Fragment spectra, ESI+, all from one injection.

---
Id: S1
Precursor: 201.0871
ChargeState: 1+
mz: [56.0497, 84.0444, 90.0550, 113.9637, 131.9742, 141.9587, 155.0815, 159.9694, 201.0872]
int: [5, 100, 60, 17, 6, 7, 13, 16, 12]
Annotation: Ion formula C8H13N2O4+; adduct and structure open. Likely class: Carboxylic acids and derivatives. Retention time: 1.1 min.
Assigned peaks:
  m/z 56.0497 C3H6N+
  m/z 84.0444 C4H6NO+
  m/z 90.0550 C3H8NO2+
  m/z 155.0815 C7H11N2O2+ (loss of CH2O2)
  m/z 201.0872 C8H13N2O4+ (precursor)

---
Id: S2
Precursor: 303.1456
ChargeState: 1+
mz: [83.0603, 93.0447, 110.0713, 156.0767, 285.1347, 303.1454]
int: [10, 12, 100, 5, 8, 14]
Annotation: Ion C15H19N4O3+, likely [M+H]+ of C15H18N4O3; structure open. Likely class: Carboxylic acids and derivatives. Retention time: 1.1 min.
Structure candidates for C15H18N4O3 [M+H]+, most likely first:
  Histidinyl-Phenylalanine, NC(Cc1cnc[nH]1)C(=O)NC(Cc1ccccc1)C(=O)O: 0.19
  Phe-his, NC(Cc1ccccc1)C(=O)NC(Cc1cnc[nH]1)C(=O)O: 0.04
  not listed: 0.77
Assigned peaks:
  m/z 83.0603 C4H7N2+
  m/z 93.0447 C5H5N2+
  m/z 110.0713 C5H8N3+
  m/z 156.0767 C6H10N3O2+
  m/z 285.1347 C15H17N4O2+ (loss of H2O)
  m/z 303.1454 C15H19N4O3+ (precursor)

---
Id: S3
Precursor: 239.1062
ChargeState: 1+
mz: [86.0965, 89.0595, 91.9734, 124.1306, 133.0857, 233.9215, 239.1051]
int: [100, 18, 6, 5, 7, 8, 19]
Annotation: Ion C8H19N2O4S+, likely [M+H]+ of C8H18N2O4S; structure open. Likely class: Carboxylic acids and derivatives. Retention time: 1.2 min.
Assigned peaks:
  m/z 86.0965 C5H12N+
  m/z 89.0595 C4H9O2+
  m/z 133.0857 C6H13O3+
  m/z 239.1051 C8H19N2O4S+ (precursor)

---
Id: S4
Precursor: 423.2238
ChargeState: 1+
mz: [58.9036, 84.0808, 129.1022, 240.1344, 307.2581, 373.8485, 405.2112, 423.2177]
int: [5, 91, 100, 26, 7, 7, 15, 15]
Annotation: Ion C20H31N4O6+, likely [M+H]+ of C20H30N4O6; structure open. Retention time: 2.2 min.
Structure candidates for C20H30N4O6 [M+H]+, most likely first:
  Glu-Lys-Phe, NCCCCC(NC(=O)C(N)CCC(=O)O)C(=O)NC(Cc1ccccc1)C(=O)O: 0.45
  Lys-Glu-Phe, NCCCCC(N)C(=O)NC(CCC(=O)O)C(=O)NC(Cc1ccccc1)C(=O)O: 0.04
  not listed: 0.51
Assigned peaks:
  m/z 84.0808 C5H10N+
  m/z 129.1022 C6H13N2O+
  m/z 240.1344 C11H18N3O3+

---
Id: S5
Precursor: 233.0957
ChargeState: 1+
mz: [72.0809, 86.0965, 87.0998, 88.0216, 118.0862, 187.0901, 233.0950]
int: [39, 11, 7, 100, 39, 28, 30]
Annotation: Ion C9H17N2O3S+, likely [M+H]+ of C9H16N2O3S; structure open. Likely class: Carboxylic acids and derivatives. Retention time: 2.9 min.
Structure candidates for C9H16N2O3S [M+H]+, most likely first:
  3-methyl-2-(1,3-thiazolidine-4-carbonylamino)butanoic acid, CC(C)C(NC(=O)C1CSCN1)C(=O)O: 0.44
  not listed: 0.56
Assigned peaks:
  m/z 72.0809 C4H10N+
  m/z 86.0965 C5H12N+
  m/z 88.0216 C3H6NS+
  m/z 118.0862 C5H12NO2+
  m/z 187.0901 C8H15N2OS+ (loss of CH2O2)
  m/z 233.0950 C9H17N2O3S+ (precursor)

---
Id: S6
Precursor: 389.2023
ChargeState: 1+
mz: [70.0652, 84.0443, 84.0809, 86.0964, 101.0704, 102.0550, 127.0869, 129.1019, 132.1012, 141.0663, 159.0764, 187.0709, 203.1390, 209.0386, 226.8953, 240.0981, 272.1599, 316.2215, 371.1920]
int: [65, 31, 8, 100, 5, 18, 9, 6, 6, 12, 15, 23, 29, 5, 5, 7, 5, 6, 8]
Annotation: Ion C16H29N4O7+, likely [M+H]+ of C16H28N4O7; structure open. Retention time: 3.1 min.
Assigned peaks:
  m/z 70.0652 C4H8N+
  m/z 84.0443 C4H6NO+
  m/z 84.0809 C5H10N+
  m/z 86.0964 C5H12N+
  m/z 101.0704 C4H9N2O+
  m/z 102.0550 C4H8NO2+
  m/z 127.0869 C6H11N2O+
  m/z 129.1019 C6H13N2O+
  m/z 132.1012 C6H14NO2+
  m/z 141.0663 C6H9N2O2+
  m/z 159.0764 C6H11N2O3+
  m/z 187.0709 C7H11N2O4+
  m/z 203.1390 C9H19N2O3+
  m/z 240.0981 C10H14N3O4+
  m/z 272.1599 C12H22N3O4+
  m/z 371.1920 C16H27N4O6+ (loss of H2O)

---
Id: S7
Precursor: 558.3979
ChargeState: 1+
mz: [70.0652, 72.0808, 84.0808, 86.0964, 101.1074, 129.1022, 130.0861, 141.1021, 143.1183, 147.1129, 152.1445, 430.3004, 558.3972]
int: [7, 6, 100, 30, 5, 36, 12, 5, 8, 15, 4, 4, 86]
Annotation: Ion C26H52N7O6+, likely [M+H]+ of C26H51N7O6; structure open. Likely class: Polypeptides. Retention time: 3.1 min.
Assigned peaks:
  m/z 70.0652 C4H8N+
  m/z 72.0808 C4H10N+
  m/z 84.0808 C5H10N+
  m/z 86.0964 C5H12N+
  m/z 101.1074 C5H13N2+
  m/z 129.1022 C6H13N2O+
  m/z 130.0861 C6H12NO2+
  m/z 141.1021 C7H13N2O+
  m/z 143.1183 C7H15N2O+
  m/z 147.1129 C6H15N2O2+
  m/z 558.3972 C26H52N7O6+ (precursor)

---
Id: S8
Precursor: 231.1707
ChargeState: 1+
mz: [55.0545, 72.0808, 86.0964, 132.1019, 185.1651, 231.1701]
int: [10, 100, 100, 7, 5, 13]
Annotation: Neutral formula C11H22N2O3 ([M+H]+); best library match ValylIsoleucine, SMILES CCC(C)C(NC(=O)C(N)C(C)C)C(=O)O. The spectrum does not separate it from Leucylvaline (CC(C)CC(N)C(=O)NC(C(=O)O)C(C)C). Compound class: Organic acids and derivatives / Carboxylic acids and derivatives. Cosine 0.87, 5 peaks. Retention time: 3.1 min.
Assigned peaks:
  m/z 55.0545 C4H7+
  m/z 72.0808 C4H10N+
  m/z 86.0964 C5H12N+
  m/z 132.1019 C6H14NO2+ (loss of C5H9NO)
  m/z 185.1651 C10H21N2O+ (loss of CH2O2)
  m/z 231.1701 C11H23N2O3+ (precursor)

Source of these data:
Organism or sample type: Homo sapiens
MS platform: Q Exactive
Run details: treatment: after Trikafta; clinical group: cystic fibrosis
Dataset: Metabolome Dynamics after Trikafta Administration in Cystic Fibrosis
